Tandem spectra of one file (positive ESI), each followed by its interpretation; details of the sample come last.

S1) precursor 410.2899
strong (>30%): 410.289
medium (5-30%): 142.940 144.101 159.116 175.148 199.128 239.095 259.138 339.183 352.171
Level 3: CAR 16:3;O | C23H39NO5 | [M+H]+. Only the carbons, unsaturation and extra oxygens of the chain are known. RT = 4.2 min.
Fragment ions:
410.289 C23H40NO5+ (precursor)
175.148 C13H19+
159.116 C12H15+
144.101 C7H14NO2+

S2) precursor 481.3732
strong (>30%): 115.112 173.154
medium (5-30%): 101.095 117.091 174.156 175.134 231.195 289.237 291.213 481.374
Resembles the [M+H]+ spectrum of PPG (7) (CC(O)COC(C)COC(C)COC(C)COC(C)COC(C)COC(C)CO, m/z 425.3109); the precursor differs by +C4H8. 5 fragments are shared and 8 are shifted. Likely C25H52O8, observed as [M+H]+. The scaffold is a hypothesis. RT = 6.0 min.
Fragment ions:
481.374 C25H53O8+ (precursor)
291.213 C15H31O5+
289.237 C16H33O4+
231.195 C13H27O3+
175.134 C9H19O3+
173.154 C10H21O2+
117.091 C6H13O2+
115.112 C7H15O+
101.095 C6H13O+

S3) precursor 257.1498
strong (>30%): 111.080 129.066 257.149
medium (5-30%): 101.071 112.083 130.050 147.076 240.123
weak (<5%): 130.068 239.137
Ion formula C12H21N2O4+; adduct and structure open. Likely class: Carboxylic acids and derivatives. Estimated probability 1.00. RT = 2.8 min.
Fragment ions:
257.149 C12H21N2O4+ (precursor)
240.123 C12H18NO4+ loss of NH3
239.137 C12H19N2O3+ loss of H2O
147.076 C5H11N2O3+
130.050 C5H8NO3+
129.066 C5H9N2O2+
111.080 C7H11O+
101.071 C4H9N2O+

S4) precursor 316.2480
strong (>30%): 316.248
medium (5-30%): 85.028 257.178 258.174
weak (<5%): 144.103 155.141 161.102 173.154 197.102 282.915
Lipid: CAR 10:0 (C17H33NO4, [M+H]+). The spectrum gives chain length, not branching or attachment site. RT = 4.4 min.
Fragment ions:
316.248 C17H34NO4+ (precursor)
257.178 C14H25O4+ loss of C3H9N
173.154 C10H21O2+
144.103 C7H14NO2+
85.028 C4H5O2+

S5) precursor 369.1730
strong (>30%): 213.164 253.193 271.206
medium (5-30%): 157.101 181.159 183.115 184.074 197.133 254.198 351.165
C19H28O5S, [M+H]+: dehydroepiandrosterone sulfate or an isomer (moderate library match). CC12CCC3C(CC=C4CC(OS(=O)(=O)O)CCC43C)C1CCC2=O. (Lipids and lipid-like molecules > Steroids and steroid derivatives). RT = 4.0 min.
Fragment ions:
351.165 C19H27O4S+ loss of H2O
271.206 C19H27O+ loss of H2O4S
213.164 C16H21+
197.133 C15H17+
183.115 C14H15+
157.101 C12H13+

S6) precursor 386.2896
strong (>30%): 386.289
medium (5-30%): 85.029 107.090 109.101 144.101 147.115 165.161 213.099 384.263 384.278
Level 3: CAR 14:1;O | C21H39NO5 | [M+H]+. RT = 4.3 min.
Fragment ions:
386.289 C21H40NO5+ (precursor)
144.101 C7H14NO2+
109.101 C8H13+
85.029 C4H5O2+

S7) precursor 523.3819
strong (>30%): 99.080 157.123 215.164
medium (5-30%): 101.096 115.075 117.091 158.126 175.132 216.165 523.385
C27H55O9+; most likely C27H54O9 as [M+H]+. No structure assigned. Likely class: Organooxygen compounds. Estimated probability 0.94. RT = 5.6 min.
Ranked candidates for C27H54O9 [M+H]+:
C=CCOCC(C)OCC(C)OCC(C)OCC(C)OCC(C)OCC(C)OCC(C)OCC(C)O (in silico) 0.14
C=CCOC(C)COC(C)COC(C)COC(C)COC(C)COC(C)COC(C)COC(C)CO (in silico) 0.04
not listed 0.82
Fragment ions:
523.385 C27H55O9+ (precursor)
215.164 C12H23O3+
175.132 C9H19O3+
157.123 C9H17O2+
117.091 C6H13O2+
115.075 C6H11O2+
101.096 C6H13O+
99.080 C6H11O+

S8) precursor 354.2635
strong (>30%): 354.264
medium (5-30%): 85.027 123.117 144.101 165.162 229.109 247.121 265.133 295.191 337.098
[M+H]+ of CAR 13:2, C20H35NO4 (rule-based lipid annotation). RT = 4.7 min.
Fragment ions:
354.264 C20H36NO4+ (precursor)
295.191 C17H27O4+ loss of C3H9N
165.162 C12H21+
144.101 C7H14NO2+
123.117 C9H15+
85.027 C4H5O2+

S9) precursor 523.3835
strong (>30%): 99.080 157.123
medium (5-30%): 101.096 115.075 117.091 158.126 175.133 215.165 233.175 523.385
Ion formula C27H55O9+; adduct and structure open. Likely class: Organooxygen compounds. Estimated probability 1.00. RT = 5.6 min.
Fragment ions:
523.385 C27H55O9+ (precursor)
233.175 C12H25O4+
215.165 C12H23O3+
175.133 C9H19O3+
157.123 C9H17O2+
117.091 C6H13O2+
115.075 C6H11O2+
101.096 C6H13O+
99.080 C6H11O+

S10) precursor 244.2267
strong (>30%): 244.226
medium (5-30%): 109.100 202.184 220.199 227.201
Ion formula C14H30NO2+; adduct and structure open. Estimated probability 0.94. RT = 5.3 min.
Fragment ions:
244.226 C14H30NO2+ (precursor)
227.201 C14H27O2+ loss of NH3
109.100 C8H13+

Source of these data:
Organism: Homo sapiens
MS platform: maXis
Study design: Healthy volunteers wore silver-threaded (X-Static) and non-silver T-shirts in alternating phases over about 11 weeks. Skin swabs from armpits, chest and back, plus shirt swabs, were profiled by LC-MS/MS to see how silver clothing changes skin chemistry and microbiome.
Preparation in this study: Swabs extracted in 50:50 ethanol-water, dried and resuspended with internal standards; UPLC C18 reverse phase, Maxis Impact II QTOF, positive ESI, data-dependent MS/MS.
Time: Week 7
Clinical group: healthy
Material: skin swab, armpit
Method: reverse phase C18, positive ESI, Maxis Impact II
Title: Lululemon clothes study
Tags: clothes, beauty
MassIVE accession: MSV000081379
